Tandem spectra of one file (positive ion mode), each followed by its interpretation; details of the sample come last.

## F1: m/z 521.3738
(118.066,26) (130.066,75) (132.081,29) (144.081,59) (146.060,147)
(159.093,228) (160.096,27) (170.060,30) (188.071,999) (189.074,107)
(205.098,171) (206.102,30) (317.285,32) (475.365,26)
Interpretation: C33H49N2O3+; most likely C33H48N2O3 as [M+H]+. No structure assigned. Class: Carboxylic acids and derivatives. (p = 0.99). RT 490 s.
Peaks: 205.098: C11H13N2O2+; 188.071: C11H10NO2+; 159.093: C10H11N2+; 146.060: C9H8NO+; 130.066: C9H8N+

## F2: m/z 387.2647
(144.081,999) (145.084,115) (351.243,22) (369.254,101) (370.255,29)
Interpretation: C23H35N2O3+; most likely C23H34N2O3 as [M+H]+. No structure assigned. Class: Indoles and derivatives. (p = 0.98). RT 389 s.
Peaks: 369.254: C23H33N2O2+ loss of H2O
Candidates for C23H34N2O3 [M+H]+, with the chance of each: O=C(O)CCCCCCCCCCCC(=O)NCCc1c[nH]c2ccccc12 (in silico) (19%); something else (81%)

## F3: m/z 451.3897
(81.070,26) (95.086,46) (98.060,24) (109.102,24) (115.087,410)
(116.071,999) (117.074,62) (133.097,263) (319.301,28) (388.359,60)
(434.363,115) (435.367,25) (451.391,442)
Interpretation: C27H51N2O3+; most likely C27H50N2O3 as [M+H]+. No structure assigned. Class: Carboxylic acids and derivatives. (p = 0.99). RT 452 s.
Peaks: 451.391: precursor; 434.363: C27H48NO3+ loss of NH3; 388.359: C26H46NO+ loss of CH5NO2; 133.097: C5H13N2O2+; 116.071: C5H10NO2+; 115.087: C5H11N2O+; 95.086: C7H11+

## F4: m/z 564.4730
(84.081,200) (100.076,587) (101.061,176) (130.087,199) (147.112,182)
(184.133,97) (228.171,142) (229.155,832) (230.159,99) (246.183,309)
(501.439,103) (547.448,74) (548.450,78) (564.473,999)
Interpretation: C33H62N3O4+; most likely C33H61N3O4 as [M+H]+. No structure assigned. Class: Carboxylic acids and derivatives. (p = 0.93). RT 452 s.
Peaks: 564.473: precursor; 547.448: C33H59N2O4+ loss of NH3; 229.155: C11H21N2O3+; 228.171: C11H22N3O2+; 184.133: C10H18NO2+; 147.112: C6H15N2O2+; 130.087: C6H12NO2+; 101.061: C5H9O2+; 100.076: C5H10NO+; 84.081: C5H10N+

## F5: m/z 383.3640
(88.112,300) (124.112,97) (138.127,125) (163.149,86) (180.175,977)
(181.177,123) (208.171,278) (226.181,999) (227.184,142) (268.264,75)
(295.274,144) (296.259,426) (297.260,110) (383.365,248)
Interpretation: Best ion formula, uncertain: C23H47N2O2+. (p = 0.56). RT 449 s.
Peaks: 383.365: precursor; 296.259: C18H34NO2+ loss of C5H13N; 295.274: C18H35N2O+ loss of C5H12O; 268.264: C17H34NO+; 226.181: C13H24NO2+; 180.175: C12H22N+; 163.149: C12H19+; 138.127: C9H16N+; 124.112: C8H14N+; 88.112: C5H14N+

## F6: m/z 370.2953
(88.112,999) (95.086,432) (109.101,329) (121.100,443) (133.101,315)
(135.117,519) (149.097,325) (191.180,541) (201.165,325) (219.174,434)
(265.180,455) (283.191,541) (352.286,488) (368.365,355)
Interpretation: The ion is C21H40NO4+. (p = 0.97). RT 392 s.
Peaks: 352.286: C21H38NO3+ loss of H2O; 283.191: C16H27O4+ loss of C5H13N; 201.165: C15H21+; 191.180: C14H23+; 149.097: C10H13O+; 135.117: C10H15+; 133.101: C10H13+; 109.101: C8H13+; 95.086: C7H11+; 88.112: C5H14N+

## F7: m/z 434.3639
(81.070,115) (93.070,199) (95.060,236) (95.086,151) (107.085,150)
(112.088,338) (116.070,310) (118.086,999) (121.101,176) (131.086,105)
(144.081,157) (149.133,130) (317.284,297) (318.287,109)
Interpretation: The ion is C27H48NO3+. (p = 0.99). RT 490 s.
Peaks: 317.284: C22H37O+; 149.133: C11H17+; 131.086: C10H11+; 121.101: C9H13+; 118.086: C5H12NO2+; 95.086: C7H11+; 93.070: C7H9+; 81.070: C6H9+

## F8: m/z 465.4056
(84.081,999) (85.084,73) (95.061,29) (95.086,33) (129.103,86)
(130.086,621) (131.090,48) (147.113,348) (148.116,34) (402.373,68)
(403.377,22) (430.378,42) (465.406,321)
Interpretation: The ion is C28H53N2O3+. Class: Carboxylic acids and derivatives. (p = 0.99). RT 457 s.
Peaks: 465.406: precursor; 402.373: C27H48NO+ loss of CH5NO2; 147.113: C6H15N2O2+; 130.086: C6H12NO2+; 129.103: C6H13N2O+; 84.081: C5H10N+

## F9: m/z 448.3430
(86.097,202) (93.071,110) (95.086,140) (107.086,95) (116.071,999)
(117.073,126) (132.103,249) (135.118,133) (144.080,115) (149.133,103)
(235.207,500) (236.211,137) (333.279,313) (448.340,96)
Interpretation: The ion is C27H46NO4+. (p = 0.99). RT 496 s.
Peaks: 448.340: precursor; 333.279: C22H37O2+; 235.207: C16H27O+; 149.133: C11H17+; 135.118: C10H15+; 132.103: C6H14NO2+; 116.071: C5H10NO2+; 107.086: C8H11+; 95.086: C7H11+; 93.071: C7H9+; 86.097: C5H12N+

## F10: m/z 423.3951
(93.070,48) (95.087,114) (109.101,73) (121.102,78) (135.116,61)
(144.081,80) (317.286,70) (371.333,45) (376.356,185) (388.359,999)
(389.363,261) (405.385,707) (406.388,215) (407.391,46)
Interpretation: The ion is C26H51N2O2+. (p = 0.97). RT 385 s.
Peaks: 405.385: C26H49N2O+ loss of H2O; 388.359: C26H46NO+ loss of H2O + NH3; 376.356: C25H46NO+ loss of CH5NO; 135.116: C10H15+; 121.102: C9H13+; 109.101: C8H13+; 95.087: C7H11+; 93.070: C7H9+

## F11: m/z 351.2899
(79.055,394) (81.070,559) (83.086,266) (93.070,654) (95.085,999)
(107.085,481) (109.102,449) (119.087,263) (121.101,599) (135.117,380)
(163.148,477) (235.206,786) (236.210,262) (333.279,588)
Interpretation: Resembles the [M+H-H2O]+ spectrum of FA 18:1;O2 (m/z 297.2424); the precursor differs by +C4H6. (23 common, 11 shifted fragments) Ion formula C22H39O3+. Treat the relationship as a lead only. RT 458 s.
Peaks: 333.279: C22H37O2+ loss of H2O; 163.148: C12H19+; 135.117: C10H15+; 121.101: C9H13+; 119.087: C9H11+; 109.102: C8H13+; 107.085: C8H11+; 95.085: C7H11+; 93.070: C7H9+; 83.086: C6H11+; 81.070: C6H9+; 79.055: C6H7+

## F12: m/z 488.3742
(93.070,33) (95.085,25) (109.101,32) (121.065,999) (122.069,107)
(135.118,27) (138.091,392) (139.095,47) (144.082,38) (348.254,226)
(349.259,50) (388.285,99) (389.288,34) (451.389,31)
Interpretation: The ion is C30H50NO4+. (p = 0.98). RT 460 s.
Peaks: 388.285: C24H38NO3+; 348.254: C21H34NO3+; 138.091: C8H12NO+; 121.065: C8H9O+

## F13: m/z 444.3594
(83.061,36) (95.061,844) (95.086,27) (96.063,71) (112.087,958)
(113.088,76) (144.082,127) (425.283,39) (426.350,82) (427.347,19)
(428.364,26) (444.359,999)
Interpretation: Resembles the [M+H]+ spectrum of *NCCc1ncc[nH]1 with * = one 22:4 acyl chain (m/z 426.3479); the precursor differs by +H2O. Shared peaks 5, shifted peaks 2. Ion formula C27H46N3O2+. Suggests water added: a hydrated form, or a less dehydrated ion of the same compound. RT 398 s.
Peaks: 444.359: precursor; 426.350: C27H44N3O+ loss of H2O; 112.087: C5H10N3+; 95.061: C5H7N2+; 83.061: C4H7N2+

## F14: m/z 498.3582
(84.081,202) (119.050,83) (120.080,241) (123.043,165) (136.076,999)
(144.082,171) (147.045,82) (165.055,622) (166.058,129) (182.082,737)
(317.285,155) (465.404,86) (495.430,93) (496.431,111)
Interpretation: C31H48NO4+; most likely C31H47NO4 as [M+H]+. No structure assigned. Class: Carboxylic acids and derivatives. (p = 0.96). RT 462 s.
Peaks: 317.285: C22H37O+; 182.082: C9H12NO3+; 165.055: C9H9O3+; 147.045: C9H7O2+; 136.076: C8H10NO+; 120.080: C8H10N+; 119.050: C8H7O+; 84.081: C5H10N+

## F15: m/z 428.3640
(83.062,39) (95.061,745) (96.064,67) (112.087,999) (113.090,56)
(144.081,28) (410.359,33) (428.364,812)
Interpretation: The ion is C27H46N3O+. Class: Fatty Acyls. (p = 1.00). RT 389 s.
Peaks: 428.364: precursor; 112.087: C5H10N3+; 95.061: C5H7N2+

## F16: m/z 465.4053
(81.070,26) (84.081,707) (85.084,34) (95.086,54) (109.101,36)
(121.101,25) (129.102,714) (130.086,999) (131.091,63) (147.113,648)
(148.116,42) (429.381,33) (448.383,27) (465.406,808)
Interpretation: C28H53N2O3+; most likely C28H52N2O3 as [M+H]+. No structure assigned. Class: Carboxylic acids and derivatives. (p = 0.97). RT 431 s.
Peaks: 465.406: precursor; 147.113: C6H15N2O2+; 130.086: C6H12NO2+; 129.102: C6H13N2O+; 95.086: C7H11+; 84.081: C5H10N+

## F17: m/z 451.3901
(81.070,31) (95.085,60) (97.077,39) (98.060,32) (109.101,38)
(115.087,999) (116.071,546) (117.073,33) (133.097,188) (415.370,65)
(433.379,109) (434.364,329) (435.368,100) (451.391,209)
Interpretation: C27H51N2O3+; most likely C27H50N2O3 as [M+H]+. No structure assigned. Class: Carboxylic acids and derivatives. (p = 0.99). RT 429 s.
Peaks: 451.391: precursor; 434.364: C27H48NO3+ loss of NH3; 433.379: C27H49N2O2+ loss of H2O; 415.370: C27H47N2O+ loss of 2 H2O; 133.097: C5H13N2O2+; 116.071: C5H10NO2+; 115.087: C5H11N2O+; 95.085: C7H11+

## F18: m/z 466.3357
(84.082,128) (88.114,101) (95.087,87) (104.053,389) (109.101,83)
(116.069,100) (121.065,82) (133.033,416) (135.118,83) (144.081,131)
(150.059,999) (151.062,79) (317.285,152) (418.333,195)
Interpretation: C27H48NO3S+; most likely C27H47NO3S as [M+H]+. No structure assigned. Class: Carboxylic acids and derivatives. (p = 0.95). RT 485 s.
Peaks: 418.333: C26H44NO3+ loss of CH4S; 317.285: C22H37O+; 150.059: C5H12NO2S+; 133.033: C5H9O2S+; 121.065: C8H9O+; 109.101: C8H13+; 104.053: C4H10NS+; 95.087: C7H11+

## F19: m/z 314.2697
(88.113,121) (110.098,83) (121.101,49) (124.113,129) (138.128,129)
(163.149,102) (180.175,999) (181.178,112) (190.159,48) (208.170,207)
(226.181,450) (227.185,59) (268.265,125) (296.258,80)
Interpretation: C18H36NO3+; most likely C18H35NO3 as [M+H]+. No structure assigned. (p = 1.00). RT 398 s.
Peaks: 296.258: C18H34NO2+ loss of H2O; 268.265: C17H34NO+ loss of CH2O2; 226.181: C13H24NO2+ loss of C5H12O; 180.175: C12H22N+; 163.149: C12H19+; 138.128: C9H16N+; 124.113: C8H14N+; 121.101: C9H13+; 110.098: C7H12N+; 88.113: C5H14N+
Candidates for C18H35NO3 [M+H]+, with the chance of each: CCCCCNC(=O)CCCCCCCCCCCC(=O)O (in silico) (8%); CCC(C)CNC(=O)CCCCCCCCCCCC(=O)O (in silico) (6%); something else (86%)

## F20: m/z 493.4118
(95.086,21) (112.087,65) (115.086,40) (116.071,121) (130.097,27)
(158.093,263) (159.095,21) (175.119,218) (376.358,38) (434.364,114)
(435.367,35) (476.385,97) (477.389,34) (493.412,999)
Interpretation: C28H53N4O3+; most likely C28H52N4O3 as [M+H]+. No structure assigned. Class: Carboxylic acids and derivatives. (p = 0.99). RT 436 s.
Peaks: 493.412: precursor; 476.385: C28H50N3O3+ loss of NH3; 434.364: C27H48NO3+ loss of CH5N3; 376.358: C25H46NO+; 175.119: C6H15N4O2+; 158.093: C6H12N3O2+; 130.097: C5H12N3O+; 116.071: C5H10NO2+; 115.086: C5H11N2O+; 112.087: C5H10N3+; 95.086: C7H11+

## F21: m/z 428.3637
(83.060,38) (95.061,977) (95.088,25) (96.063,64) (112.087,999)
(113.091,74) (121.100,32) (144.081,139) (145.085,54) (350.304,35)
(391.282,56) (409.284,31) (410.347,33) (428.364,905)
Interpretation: C27H46N3O+; most likely C27H45N3O as [M+H]+. No structure assigned. Class: Fatty Acyls. (p = 0.98). RT 438 s.
Peaks: 428.364: precursor; 112.087: C5H10N3+; 95.061: C5H7N2+
Candidates for C27H45N3O [M+H]+, with the chance of each: histamine-C22:3, CCC=CCC=CCC=CCCCCCCCCCCCC(=O)NCCc1ncc[nH]1 (30%); something else (70%)

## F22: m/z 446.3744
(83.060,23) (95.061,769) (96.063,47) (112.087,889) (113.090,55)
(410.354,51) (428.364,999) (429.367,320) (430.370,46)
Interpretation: Level 3: related to *NCCc1ncc[nH]1 with * = one 22:3 acyl chain, with +H2O (+18.0106 Da). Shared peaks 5, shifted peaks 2. Ion formula C27H48N3O2+. Reads as water added: a hydrated form, or a less dehydrated ion of the same compound. The formula is firmer than the structure. RT 388 s.
Peaks: 428.364: C27H46N3O+ loss of H2O; 410.354: C27H44N3+ loss of 2 H2O; 112.087: C5H10N3+; 95.061: C5H7N2+; 83.060: C4H7N2+

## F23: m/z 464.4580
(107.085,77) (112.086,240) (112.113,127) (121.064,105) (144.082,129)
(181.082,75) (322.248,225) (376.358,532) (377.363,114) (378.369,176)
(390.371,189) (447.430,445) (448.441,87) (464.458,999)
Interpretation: C29H58N3O+; most likely C29H57N3O as [M+H]+. No structure assigned. Class: Carboximidic acids and derivatives. (p = 0.99). RT 405 s.
Peaks: 464.458: precursor; 447.430: C29H55N2O+ loss of NH3; 376.358: C25H46NO+ loss of C4H12N2; 112.113: C7H14N+; 112.086: C5H10N3+; 107.085: C8H11+

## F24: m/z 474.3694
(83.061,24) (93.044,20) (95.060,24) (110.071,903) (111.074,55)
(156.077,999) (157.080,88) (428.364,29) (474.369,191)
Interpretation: The ion is C28H48N3O3+. Class: Carboxylic acids and derivatives. (p = 1.00). RT 436 s.
Peaks: 474.369: precursor; 156.077: C6H10N3O2+; 110.071: C5H8N3+

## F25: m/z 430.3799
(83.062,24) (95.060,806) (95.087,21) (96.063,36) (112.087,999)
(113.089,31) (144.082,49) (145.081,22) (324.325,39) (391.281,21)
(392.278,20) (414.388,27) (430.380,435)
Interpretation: C27H48N3O+; most likely C27H47N3O as [M+H]+. No structure assigned. Class: Fatty Acyls. (p = 0.99). RT 464 s.
Peaks: 430.380: precursor; 112.087: C5H10N3+; 95.060: C5H7N2+
Candidates for C27H47N3O [M+H]+, with the chance of each: CCCCCCC=CCC=CCCCCCCCCCCC(=O)NCCc1ncc[nH]1 (in silico) (11%); something else (89%)

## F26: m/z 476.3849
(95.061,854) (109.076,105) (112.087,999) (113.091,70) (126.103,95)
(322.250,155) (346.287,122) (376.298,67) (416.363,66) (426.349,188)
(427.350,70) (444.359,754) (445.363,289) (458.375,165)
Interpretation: The ion is C28H50N3O3+. (p = 0.97). RT 389 s.
Peaks: 458.375: C28H48N3O2+ loss of H2O; 444.359: C27H46N3O2+ loss of CH4O; 426.349: C27H44N3O+ loss of CH6O2; 416.363: C26H46N3O+ loss of C2H4O2; 322.250: C18H32N3O2+; 126.103: C6H12N3+; 112.087: C5H10N3+; 109.076: C6H9N2+; 95.061: C5H7N2+

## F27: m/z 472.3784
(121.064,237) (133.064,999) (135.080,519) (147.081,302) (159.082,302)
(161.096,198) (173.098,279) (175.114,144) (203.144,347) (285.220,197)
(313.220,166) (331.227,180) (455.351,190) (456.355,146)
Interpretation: The ion is C30H50NO3+. (p = 0.96). RT 408 s.
Peaks: 455.351: C30H47O3+ loss of NH3; 331.227: C21H31O3+; 203.144: C14H19O+; 161.096: C11H13O+; 147.081: C10H11O+; 135.080: C9H11O+; 133.064: C9H9O+

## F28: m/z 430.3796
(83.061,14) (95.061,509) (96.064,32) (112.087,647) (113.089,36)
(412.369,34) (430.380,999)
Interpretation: The ion is C27H48N3O+. Class: Fatty Acyls. (p = 1.00). RT 441 s.
Peaks: 430.380: precursor; 412.369: C27H46N3+ loss of H2O; 112.087: C5H10N3+; 95.061: C5H7N2+

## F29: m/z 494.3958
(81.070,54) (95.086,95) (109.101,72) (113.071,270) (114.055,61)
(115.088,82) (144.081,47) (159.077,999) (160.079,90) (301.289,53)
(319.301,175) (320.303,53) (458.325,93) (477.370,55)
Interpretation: C28H52N3O4+; most likely C28H51N3O4 as [M+H]+. No structure assigned. Class: Carboxylic acids and derivatives. (p = 0.96). RT 498 s.
Peaks: 477.370: C28H49N2O4+ loss of NH3; 319.301: C22H39O+; 301.289: C22H37+; 159.077: C6H11N2O3+; 115.088: C5H11N2O+; 114.055: C5H8NO2+; 113.071: C5H9N2O+; 109.101: C8H13+; 95.086: C7H11+; 81.070: C6H9+

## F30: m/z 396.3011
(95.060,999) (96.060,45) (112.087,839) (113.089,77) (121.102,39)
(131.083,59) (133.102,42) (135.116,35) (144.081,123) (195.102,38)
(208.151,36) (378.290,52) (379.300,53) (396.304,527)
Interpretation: The ion is C25H38N3O+. Class: Fatty Acyls. (p = 1.00). RT 375 s.
Peaks: 396.304: precursor; 378.290: C25H36N3+ loss of H2O; 133.102: C10H13+; 112.087: C5H10N3+; 95.060: C5H7N2+

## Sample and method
Acquired on: maXis
Method: LC-MS/MS positive mode, maXis Q-ToF
Material: synthetic N-acyl amide mixture from C22:2 fatty acid
Run type: standard
Data set: Synthetic mixtures of acyl amides
Repository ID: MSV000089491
